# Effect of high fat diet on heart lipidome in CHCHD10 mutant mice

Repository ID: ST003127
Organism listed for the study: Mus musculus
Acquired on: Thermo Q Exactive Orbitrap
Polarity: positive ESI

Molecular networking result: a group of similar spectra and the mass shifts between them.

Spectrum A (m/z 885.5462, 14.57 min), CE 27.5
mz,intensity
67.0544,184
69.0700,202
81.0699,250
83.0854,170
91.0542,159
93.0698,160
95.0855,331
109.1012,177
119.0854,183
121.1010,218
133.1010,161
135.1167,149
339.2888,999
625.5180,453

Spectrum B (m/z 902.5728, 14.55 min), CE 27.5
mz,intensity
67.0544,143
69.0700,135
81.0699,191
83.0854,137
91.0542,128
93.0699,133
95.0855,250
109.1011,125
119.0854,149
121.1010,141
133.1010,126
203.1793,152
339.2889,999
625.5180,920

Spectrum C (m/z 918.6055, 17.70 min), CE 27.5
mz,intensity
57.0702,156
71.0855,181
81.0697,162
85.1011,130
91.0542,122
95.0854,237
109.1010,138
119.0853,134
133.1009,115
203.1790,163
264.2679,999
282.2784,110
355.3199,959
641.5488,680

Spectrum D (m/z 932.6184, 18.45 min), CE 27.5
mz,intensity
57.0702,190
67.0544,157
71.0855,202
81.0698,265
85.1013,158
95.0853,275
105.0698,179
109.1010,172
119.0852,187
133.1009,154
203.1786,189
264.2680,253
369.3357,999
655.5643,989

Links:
B - A: 17.0265 (+H3N)
D - B: 30.0456 (+C2H6)
D - C: 14.0130 (+CH2)

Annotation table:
A: Fragment formulas: 339.2888 C21H39O3+, 121.1010 C9H13+, 95.0855 C7H11+, 81.0699 C6H9+. Likely formula C47H81O13P ([M+H]+, ion C47H82O13P+). Likely class: Glycerophospholipids.
B: Lipid: PI 38:5 (C47H81O13P, [M+NH4]+).
D: Main product ions: 655.5643 C43H75O4+, 369.3357 C23H45O3+, 264.2680 C18H34N+, 95.0853 C7H11+, 81.0698 C6H9+, 71.0855 C5H11+. Formula only (level 4): ion C49H91NO13P+; adduct uncertain.
C: Assigned ions: 641.5488 C42H73O4+, 355.3199 C22H43O3+, 264.2679 C18H34N+, 95.0854 C7H11+. The ion is best explained as C48H89NO13P+.
